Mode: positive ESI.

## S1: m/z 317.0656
m/z 317.066, intensità 1.000 [C16H13O7+ precursor]
m/z 302.042, intensità 0.200 [C15H10O7+•]
m/z 153.018, intensità 0.151 [C7H5O4+]
m/z 285.039, intensità 0.069 [C15H9O6+ (CH4O lost)]
m/z 229.049, intensità 0.066 [C13H9O4+ (C3H4O3 lost)]
m/z 274.047, intensità 0.063 [C14H10O6+•]
m/z 257.044, intensità 0.039 [C14H9O5+ (C2H4O2 lost)]
m/z 245.045, intensità 0.037 [C13H9O5+ (C3H4O2 lost)]
m/z 228.042, intensità 0.033 [C13H8O4+•]
m/z 246.052, intensità 0.033 [C13H10O5+•]
m/z 273.040, intensità 0.032 [C14H9O6+ (C2H4O lost)]
m/z 92.026, intensità 0.028 [C6H4O+•]
m/z 93.034, intensità 0.026 [C6H5O+]
m/z 217.050, intensità 0.023 [C12H9O4+]
Result: The ion is C16H13O7+. Likely class: Flavonoids. CE 27.5.

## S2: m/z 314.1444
m/z 152.092, intensità 1.000 [C5H14NO4+]
m/z 89.060, intensità 0.515 [C4H9O2+]
m/z 85.029, intensità 0.480 [C4H5O2+]
m/z 314.144, intensità 0.307 [C11H24NO9+ precursor]
m/z 97.029, intensità 0.257 [C5H5O2+]
m/z 135.065, intensità 0.215 [C5H11O4+]
m/z 69.034, intensità 0.182 [C4H5O+]
m/z 71.050, intensità 0.175 [C4H7O+]
m/z 83.050, intensità 0.123 [C5H7O+]
m/z 101.060, intensità 0.117 [C5H9O2+]
m/z 98.976, intensità 0.113
m/z 61.029, intensità 0.107 [C2H5O2+]
m/z 128.071, intensità 0.104 [C6H10NO2+]
m/z 136.062, intensità 0.103
Result: Ion formula probably C11H24NO9+. CE 27.5.

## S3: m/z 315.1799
m/z 93.070, intensità 1.000 [C7H9+]
m/z 107.086, intensità 0.914 [C8H11+]
m/z 135.117, intensità 0.898 [C10H15+]
m/z 85.029, intensità 0.727 [C4H5O2+]
m/z 81.071, intensità 0.475 [C6H9+]
m/z 165.127, intensità 0.437 [C11H17O+]
m/z 105.070, intensità 0.354 [C8H9+]
m/z 95.086, intensità 0.331 [C7H11+]
m/z 153.128, intensità 0.314 [C10H17O+]
m/z 69.034, intensità 0.273 [C4H5O+]
m/z 91.055, intensità 0.267 [C7H7+]
m/z 81.034, intensità 0.265 [C5H5O+]
m/z 119.086, intensità 0.253 [C9H11+]
m/z 84.081, intensità 0.250
Result: Formula C16H26O6 ([M+H]+), rings plus double bonds: 4. No structure assigned. CE 27.5.

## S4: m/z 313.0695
m/z 313.070, intensità 1.000 [C17H13O6+ precursor]
m/z 284.067, intensità 0.161 [C16H12O5+•]
m/z 267.065, intensità 0.110 [C16H11O4+ (CH2O2 lost)]
m/z 283.060, intensità 0.089 [C16H11O5+ (CH2O lost)]
m/z 295.060, intensità 0.074 [C17H11O5+ (H2O lost)]
m/z 121.028, intensità 0.061 [C7H5O2+]
m/z 167.034, intensità 0.061 [C8H7O4+]
m/z 270.052, intensità 0.038 [C15H10O5+•]
m/z 195.029, intensità 0.035 [C9H7O5+]
m/z 149.023, intensità 0.025 [C8H5O3+]
m/z 256.073, intensità 0.025 [C15H12O4+•]
m/z 145.028, intensità 0.019 [C9H5O2+]
m/z 239.070, intensità 0.019 [C15H11O3+ (C2H2O3 lost)]
m/z 255.065, intensità 0.018 [C15H11O4+ (C2H2O2 lost)]
Result: Ion C17H13O6+, likely [M+H]+ of C17H12O6; structure open. Likely class: Flavonoids. CE 27.5.

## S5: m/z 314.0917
m/z 136.062, intensità 1.000 [C5H6N5+]
m/z 97.029, intensità 0.438 [C5H5O2+]
m/z 314.091, intensità 0.100 [C11H16N5O4S+ precursor]
m/z 85.029, intensità 0.060
m/z 116.986, intensità 0.049
m/z 164.057, intensità 0.045 [C6H6N5O+]
m/z 296.081, intensità 0.042
m/z 69.034, intensità 0.041 [C4H5O+]
m/z 98.976, intensità 0.039
m/z 152.070, intensità 0.038 [C8H10NO2+]
m/z 56.966, intensità 0.037
m/z 134.997, intensità 0.032
m/z 179.037, intensità 0.028
m/z 178.072, intensità 0.027 [C7H8N5O+]
Result: [M+H]+ of C11H15N5O4S. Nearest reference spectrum 5'-Deoxy-5'-(methylsulfinyl)adenosine, CS(=O)CC1OC(n2cnc3c(N)ncnc32)C(O)C1O; the fit is partial, so an isomer is as likely. (Nucleosides, nucleotides, and analogues / 5'-deoxyribonucleosides). CE 27.5.

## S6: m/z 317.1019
m/z 137.060, intensità 1.000 [C8H9O2+]
m/z 317.101, intensità 0.956 [C17H17O6+ precursor]
m/z 285.076, intensità 0.753 [C16H13O5+ (CH4O lost)]
m/z 289.107, intensità 0.323 [C16H17O5+ (CO lost)]
m/z 153.055, intensità 0.318 [C8H9O3+]
m/z 138.031, intensità 0.120 [C7H6O3+•]
m/z 302.077, intensità 0.119
m/z 270.052, intensità 0.113 [C15H10O5+•]
m/z 81.071, intensità 0.098 [C6H9+]
m/z 242.058, intensità 0.096
m/z 213.054, intensità 0.085 [C13H9O3+]
m/z 147.117, intensità 0.080
m/z 122.036, intensità 0.073
m/z 119.086, intensità 0.058 [C9H11+]
Result: The ion is C17H17O6+. CE 27.5.

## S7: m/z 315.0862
m/z 315.086, intensità 1.000 [C17H15O6+ precursor]
m/z 255.065, intensità 0.149 [C15H11O4+ (C2H4O2 lost)]
m/z 226.062, intensità 0.110 [C14H10O3+•]
m/z 282.052, intensità 0.097 [C16H10O5+•]
m/z 300.063, intensità 0.097 [C16H12O6+•]
m/z 283.060, intensità 0.094 [C16H11O5+ (CH4O lost)]
m/z 254.057, intensità 0.090 [C15H10O4+•]
m/z 197.060, intensità 0.079 [C13H9O2+]
m/z 212.047, intensità 0.075 [C13H8O3+•]
m/z 225.055, intensità 0.062 [C14H9O3+ (C3H6O3 lost)]
m/z 137.023, intensità 0.047 [C7H5O3+]
m/z 253.049, intensità 0.047 [C15H9O4+ (C2H6O2 lost)]
m/z 240.042, intensità 0.044 [C14H8O4+•]
m/z 237.054, intensità 0.042 [C15H9O3+ (C2H6O3 lost)]
Result: Level 3: related to the [M+H]+ ion of 4,6-dihydroxy-2-[(4-hydroxy-3,5-dimethoxyphenyl)methylidene]-1-benzofuran-3-one, COc1cc(C=C2Oc3cc(O)cc(O)c3C2=O)cc(OC)c1O, with -O (-15.9949 Da). Likely C17H14O6, observed as [M+H]+. Reads as one oxygen fewer (a deoxy form). The link is tentative. CE 27.5.

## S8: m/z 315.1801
m/z 119.086, intensità 1.000 [C9H11+]
m/z 71.050, intensità 0.992 [C4H7O+]
m/z 85.029, intensità 0.967 [C4H5O2+]
m/z 105.070, intensità 0.938 [C8H9+]
m/z 93.070, intensità 0.876 [C7H9+]
m/z 107.086, intensità 0.801 [C8H11+]
m/z 165.127, intensità 0.797 [C11H17O+]
m/z 255.114, intensità 0.735
m/z 147.081, intensità 0.623 [C10H11O+]
m/z 81.070, intensità 0.598 [C6H9+]
m/z 131.086, intensità 0.598 [C10H11+]
m/z 95.086, intensità 0.581 [C7H11+]
m/z 91.055, intensità 0.535 [C7H7+]
m/z 145.101, intensità 0.535 [C11H13+]
Result: The ion is C16H27O6+. Likely class: Prenol lipids. CE 27.5.

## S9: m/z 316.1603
m/z 101.060, intensità 1.000 [C5H9O2+]
m/z 73.029, intensità 0.252 [C3H5O2+]
m/z 83.050, intensità 0.219 [C5H7O+]
m/z 137.081, intensità 0.219 [C5H13O4+]
m/z 57.034, intensità 0.157 [C3H5O+]
m/z 85.029, intensità 0.150 [C4H5O2+]
m/z 71.050, intensità 0.138 [C4H7O+]
m/z 61.029, intensità 0.104 [C2H5O2+]
m/z 55.055, intensità 0.082 [C4H7+]
m/z 69.034, intensità 0.081 [C4H5O+]
m/z 97.029, intensità 0.081 [C5H5O2+]
m/z 119.071, intensità 0.065 [C5H11O3+]
m/z 169.097, intensità 0.059
m/z 59.050, intensità 0.049 [C3H7O+]
Result: Ion C11H26NO9+, likely [M+NH4]+ of C11H22O9; structure open. CE 27.5.

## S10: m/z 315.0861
m/z 315.086, intensità 1.000 [C17H15O6+ precursor]
m/z 255.065, intensità 0.468 [C15H11O4+ (C2H4O2 lost)]
m/z 212.047, intensità 0.164 [C13H8O3+•]
m/z 283.060, intensità 0.133 [C16H11O5+ (CH4O lost)]
m/z 227.070, intensità 0.108 [C14H11O3+ (C3H4O3 lost)]
m/z 107.050, intensità 0.097
m/z 300.063, intensità 0.092 [C16H12O6+•]
m/z 184.052, intensità 0.075
m/z 259.097, intensità 0.074 [C15H15O4+ (C2O2 lost)]
m/z 199.075, intensità 0.068 [C13H11O2+]
m/z 153.055, intensità 0.060
m/z 254.057, intensità 0.057 [C15H10O4+•]
m/z 257.044, intensità 0.054 [C14H9O5+ (C3H6O lost)]
m/z 240.042, intensità 0.052 [C14H8O4+•]
Result: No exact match. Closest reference: 3,4,6-trimethoxyphenanthrene-2,7-diol, COc1cc2c(ccc3cc(O)c(OC)c(OC)c32)cc1O ([M+H]+ 301.1071), shifted by +13.9793 (+O -H2). Ion C17H15O6+, neutral C17H14O6. The scaffold is a hypothesis. CE 27.5.

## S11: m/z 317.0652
m/z 317.065, intensità 1.000 [C16H13O7+ precursor]
m/z 302.042, intensità 0.221 [C15H10O7+•]
m/z 153.018, intensità 0.156 [C7H5O4+]
m/z 285.039, intensità 0.077 [C15H9O6+ (CH4O lost)]
m/z 229.049, intensità 0.072 [C13H9O4+ (C3H4O3 lost)]
m/z 274.047, intensità 0.066 [C14H10O6+•]
m/z 257.044, intensità 0.042 [C14H9O5+ (C2H4O2 lost)]
m/z 245.044, intensità 0.036 [C13H9O5+ (C3H4O2 lost)]
m/z 246.052, intensità 0.033 [C13H10O5+•]
m/z 273.039, intensità 0.033 [C14H9O6+ (C2H4O lost)]
m/z 228.041, intensità 0.032 [C13H8O4+•]
m/z 92.026, intensità 0.029 [C6H4O+•]
m/z 93.034, intensità 0.026 [C6H5O+]
m/z 217.049, intensità 0.024 [C12H9O4+]
Result: The ion is C16H13O7+. Likely class: Flavonoids. CE 27.5.

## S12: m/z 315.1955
m/z 181.122, intensità 1.000 [C11H17O2+]
m/z 111.044, intensità 0.670 [C6H7O2+]
m/z 125.060, intensità 0.399 [C7H9O2+]
m/z 163.112, intensità 0.175 [C11H15O+]
m/z 135.117, intensità 0.168 [C10H15+]
m/z 107.086, intensità 0.153 [C8H11+]
m/z 135.081, intensità 0.147 [C9H11O+]
m/z 299.111, intensità 0.137
m/z 145.101, intensità 0.130 [C11H13+]
m/z 55.055, intensità 0.115 [C4H7+]
m/z 93.071, intensità 0.113 [C7H9+]
m/z 300.117, intensità 0.099
m/z 95.086, intensità 0.093 [C7H11+]
m/z 81.071, intensità 0.068 [C6H9+]
Result: The ion is C20H27O3+. CE 27.5.

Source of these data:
Study organism: Lespedeza thunbergii subsp. Formosa
MS platform: Q Exactive
Data set: Reference metabolome of Lespedeza thunbergii subsp. Formosa, several tissues, redundant spectra removed
